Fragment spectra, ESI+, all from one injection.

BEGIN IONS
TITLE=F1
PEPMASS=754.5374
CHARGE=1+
613.518 58 C40H69O4+
381.298 6 C23H41O4+
330.278 7 C22H36NO+
327.289 100 C20H39O3+
253.252 7 C17H33O+
203.179 15 C15H23+
185.077 7
184.073 54
171.117 5 C13H15+
157.101 4 C12H13+
147.117 5 C11H15+
145.101 5 C11H13+
137.132 4 C10H17+
133.101 11 C10H13+
131.085 6 C10H11+
123.117 8 C9H15+
121.101 7 C9H13+
119.085 19 C9H11+
117.070 6 C9H9+
111.117 4
109.101 15 C8H13+
107.085 6 C8H11+
105.070 13 C8H9+
97.101 12 C7H13+
95.085 28 C7H11+
93.070 9 C7H9+
91.054 19 C7H7+
85.101 18 C6H13+
83.085 12 C6H11+
81.070 18 C6H9+
79.054 11 C6H7+
71.086 23 C5H11+
69.070 9 C5H9+
67.054 12 C5H7+
57.070 21 C4H9+
55.054 4 C4H7+
END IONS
Ion formula C42H77NO8P+; adduct and structure open. Retention time: 1090 s. CE 27.5.

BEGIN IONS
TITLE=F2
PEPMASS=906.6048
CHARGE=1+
630.552 4
629.549 77 C41H73O4+
395.315 4 C24H43O4+
342.306 3
341.304 100 C21H41O3+
271.241 8 C20H31+
267.268 6 C18H35O+
205.195 9 C15H25+
173.132 3
159.117 4
149.132 3
145.101 2
137.132 4
135.117 5 C10H15+
131.085 4
123.117 8 C9H15+
121.101 10 C9H13+
119.085 3
111.117 6 C8H15+
109.101 13 C8H13+
107.085 9 C8H11+
105.070 4
99.117 2
97.101 9 C7H13+
97.065 2
95.085 20 C7H11+
93.070 13 C7H9+
85.101 12 C6H13+
83.085 8 C6H11+
81.070 13 C6H9+
79.054 6 C6H7+
71.086 13 C5H11+
69.950 3
69.070 4 C5H9+
67.054 8 C5H7+
57.070 14 C4H9+
END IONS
[M+NH4]+ of PI 38:3, C47H85O13P (rule-based lipid annotation). Retention time: 1086 s. CE 27.5.

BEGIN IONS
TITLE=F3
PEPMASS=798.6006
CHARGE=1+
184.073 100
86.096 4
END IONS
Tentative composition C45H85NO8P+. Retention time: 1081 s. CE 27.5.

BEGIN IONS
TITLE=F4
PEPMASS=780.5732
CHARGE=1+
639.526 17
625.516 7 C34H74O7P+
592.537 3
591.534 100 C38H71O4+
353.303 4
339.289 12 C21H39O3+
279.268 6 C19H35O+
265.252 4
239.237 5 C16H31O+
184.073 51
149.132 3
137.132 3
135.117 5 C10H15+
123.117 7 C9H15+
121.101 5 C9H13+
119.085 3
117.070 3
111.117 5 C8H15+
109.101 14 C8H13+
107.085 3
105.070 3
104.107 8
97.101 13 C7H13+
95.085 23 C7H11+
93.070 5 C7H9+
91.054 5 C7H7+
86.096 4
85.101 8 C6H13+
83.085 13 C6H11+
81.070 16 C6H9+
79.054 4 C6H7+
71.086 13 C5H11+
69.070 9 C5H9+
67.054 8 C5H7+
58.065 13
57.070 11 C4H9+
END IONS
Ion formula C41H83NO10P+; adduct and structure open. Retention time: 1076 s. CE 27.5.

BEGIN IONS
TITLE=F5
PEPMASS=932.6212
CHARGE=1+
656.570 8
655.564 100 C43H75O4+
341.305 11 C21H41O3+
267.269 6
264.266 3
203.178 7 C15H23+
147.117 4 C11H15+
137.132 3
135.116 5 C10H15+
133.101 7 C10H13+
131.085 5 C10H11+
123.117 4 C9H15+
121.101 4 C9H13+
119.085 10 C9H11+
117.069 2
111.117 5 C8H15+
109.101 11 C8H13+
107.085 4 C8H11+
105.070 9 C8H9+
97.101 9 C7H13+
95.085 20 C7H11+
93.070 6 C7H9+
91.054 9 C7H7+
85.101 12 C6H13+
83.085 10 C6H11+
81.070 17 C6H9+
79.054 4
71.085 15 C5H11+
69.070 4 C5H9+
67.054 8 C5H7+
57.070 15 C4H9+
END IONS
[M+NH4]+ of PI 40:4, C49H87O13P (rule-based lipid annotation). Retention time: 1085 s. CE 27.5.

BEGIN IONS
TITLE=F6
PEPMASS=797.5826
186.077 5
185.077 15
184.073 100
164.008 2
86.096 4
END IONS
Unknown. Retention time: 1088 s. CE 27.5.

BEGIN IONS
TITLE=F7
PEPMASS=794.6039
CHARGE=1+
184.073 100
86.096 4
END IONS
C46H85NO7P+; most likely C46H84NO7P as [M+H]+. No structure assigned. Likely class: Glycerophospholipids. Retention time: 1077 s. CE 27.5.

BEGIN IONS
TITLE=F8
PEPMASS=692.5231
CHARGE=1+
578.519 3
577.518 100
313.273 3
265.252 8 C18H33O+
239.236 6 C16H31O+
184.073 22
155.010 10 C3H8O5P+
137.132 5 C10H17+
135.117 4
123.116 5 C9H15+
121.101 4
111.117 4
109.101 11 C8H13+
97.101 9 C7H13+
95.085 16 C7H11+
85.101 8 C6H13+
83.085 10 C6H11+
81.070 10 C6H9+
71.086 9 C5H11+
69.070 6 C5H9+
67.054 5 C5H7+
57.070 8 C4H9+
END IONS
Ion formula C37H75NO8P+; adduct and structure open. Retention time: 1081 s. CE 27.5.

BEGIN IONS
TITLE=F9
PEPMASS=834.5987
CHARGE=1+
184.073 100
86.096 5 C5H12N+
END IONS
[M+H]+ of PC 40:6, C48H84NO8P. Retention time: 1086 s. CE 27.5.

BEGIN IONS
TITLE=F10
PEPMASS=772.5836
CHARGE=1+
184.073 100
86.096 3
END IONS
C43H83NO8P+; most likely C43H82NO8P as [M+H]+. No structure assigned. Retention time: 1077 s. CE 27.5.

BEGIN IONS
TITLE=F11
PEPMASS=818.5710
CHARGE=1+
184.073 100
86.096 4 C5H12N+
END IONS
C47H81NO8P+; most likely C47H80NO8P as [M+H]+. No structure assigned. Retention time: 1087 s. CE 27.5.

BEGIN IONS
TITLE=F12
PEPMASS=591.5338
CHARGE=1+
591.533 92 precursor
550.145 2
442.895 2
279.268 16 C19H35O+
265.251 3
261.258 8 C19H33+
239.236 16 C16H31O+
179.179 2
165.163 3
163.148 5 C12H19+
149.132 9 C11H17+
137.132 15 C10H17+
135.117 17 C10H15+
125.132 4 C9H17+
123.117 30 C9H15+
121.101 22 C9H13+
113.096 2
111.117 21 C8H15+
109.101 62 C8H13+
107.085 7 C8H11+
102.856 2
99.117 10 C7H15+
99.080 3
97.101 61 C7H13+
95.085 100 C7H11+
93.070 3
85.101 55 C6H13+
85.065 3
83.085 75 C6H11+
81.070 71 C6H9+
79.054 3
71.086 66 C5H11+
69.070 49 C5H9+
67.054 33 C5H7+
57.070 80 C4H9+
55.055 14 C4H7+
END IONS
Ion formula C38H71O4+; adduct and structure open. Retention time: 1073 s. CE 27.5.

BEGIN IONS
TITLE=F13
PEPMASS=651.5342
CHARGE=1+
651.533 51 precursor
265.252 19 C18H33O+
203.180 18 C15H23+
184.073 15
171.116 14 C13H15+
161.133 9 C12H17+
157.101 10 C12H13+
149.132 19 C11H17+
147.116 13 C11H15+
145.101 21 C11H13+
135.117 43 C10H15+
133.101 33 C10H13+
131.085 27 C10H11+
129.070 11 C10H9+
123.116 17 C9H15+
121.101 57 C9H13+
119.085 52 C9H11+
117.070 15 C9H9+
111.117 21 C8H15+
109.101 51 C8H13+
107.085 34 C8H11+
105.070 41 C8H9+
97.101 42 C7H13+
97.064 11 C6H9O+
95.085 100 C7H11+
93.070 68 C7H9+
91.054 70 C7H7+
85.101 16 C6H13+
83.085 61 C6H11+
81.070 95 C6H9+
79.054 43 C6H7+
71.085 15 C5H11+
69.070 66 C5H9+
67.054 73 C5H7+
57.070 26 C4H9+
55.055 23 C4H7+
END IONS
Ion formula C43H71O4+; adduct and structure open. Retention time: 1086 s. CE 27.5.

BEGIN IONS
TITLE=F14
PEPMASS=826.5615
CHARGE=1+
641.550 47 C42H73O4+
385.703 9
355.318 100
341.304 28 C21H41O3+
203.179 31 C15H23+
184.073 68
146.116 8
134.834 7
133.101 9 C10H13+
123.117 14 C9H15+
121.101 7 C9H13+
119.085 27 C9H11+
117.089 6
109.101 12 C8H13+
107.085 10 C8H11+
102.054 7 C4H8NO2+
97.101 12 C7H13+
95.085 47 C7H11+
93.070 11 C7H9+
91.054 13 C7H7+
85.101 26 C6H13+
83.085 14 C6H11+
81.070 27 C6H9+
71.086 34 C5H11+
69.089 6
69.069 6 C5H9+
67.054 12 C5H7+
57.070 26 C4H9+
56.916 5
55.055 6 C4H7+
END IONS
Fragments are those of a phosphatidylserine. Mass fits PS 39:4, C45H80NO10P, as [M+H]+. Retention time: 1079 s. CE 27.5.

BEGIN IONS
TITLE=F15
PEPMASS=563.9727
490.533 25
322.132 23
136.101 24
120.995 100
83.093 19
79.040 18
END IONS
Unknown. Retention time: 1080 s. CE 27.5.

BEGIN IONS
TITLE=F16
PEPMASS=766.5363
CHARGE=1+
625.518 100 C41H69O4+
387.289 4 C25H39O3+
356.294 6 C24H38NO+
339.288 3
313.274 13 C19H37O3+
239.236 10 C16H31O+
203.179 7 C15H23+
184.073 20
161.132 3
157.100 3
147.117 5 C11H15+
145.101 6 C11H13+
137.132 5 C10H17+
135.116 4
133.101 10 C10H13+
131.085 10 C10H11+
129.069 3
123.116 9 C9H15+
121.101 4 C9H13+
119.085 17 C9H11+
117.070 7 C9H9+
109.101 17 C8H13+
107.085 9 C8H11+
105.070 15 C8H9+
97.101 7 C7H13+
95.085 27 C7H11+
93.070 13 C7H9+
91.054 19 C7H7+
85.101 16 C6H13+
83.085 14 C6H11+
81.070 24 C6H9+
79.054 9 C6H7+
71.086 20 C5H11+
69.070 9 C5H9+
67.054 17 C5H7+
57.070 24 C4H9+
END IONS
Ion formula C43H77NO8P+; adduct and structure open. Retention time: 1084 s. CE 27.5.

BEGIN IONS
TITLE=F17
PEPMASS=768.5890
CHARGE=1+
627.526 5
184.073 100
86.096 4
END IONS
[M+H]+ of PC O-36:4, C44H82NO7P (rule-based lipid annotation). Retention time: 1078 s. CE 27.5.

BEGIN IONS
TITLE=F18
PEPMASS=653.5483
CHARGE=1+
653.547 56 precursor
574.000 6
341.302 9
303.980 6
213.165 7
203.179 9 C15H23+
161.131 6
147.116 10 C11H15+
145.101 8 C11H13+
143.085 7 C11H11+
133.101 40 C10H13+
131.085 25 C10H11+
129.070 7 C10H9+
123.117 23 C9H15+
121.101 10 C9H13+
119.086 42 C9H11+
117.070 12 C9H9+
111.117 8 C8H15+
109.101 50 C8H13+
107.085 21 C8H11+
105.070 54 C8H9+
104.005 5
99.117 8 C7H15+
97.101 48 C7H13+
95.085 100 C7H11+
93.070 56 C7H9+
91.054 65 C7H7+
85.101 72 C6H13+
83.086 37 C6H11+
81.070 76 C6H9+
79.054 44 C6H7+
71.086 98 C5H11+
69.070 32 C5H9+
67.054 60 C5H7+
57.070 82 C4H9+
55.055 9 C4H7+
END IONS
Ion formula C43H73O4+; adduct and structure open. Likely class: Glycerolipids. Retention time: 1074 s. CE 27.5.

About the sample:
Acquired on: Thermo Q Exactive Orbitrap
Method: positive mode
Run type: pooled QC
Run details: sample source: Heart; genotype: WT; material: Heart; chromatography: Reversed phase; Imtakt Cadenza CD-C18 (150 x 2.1mm, 3um)
Project: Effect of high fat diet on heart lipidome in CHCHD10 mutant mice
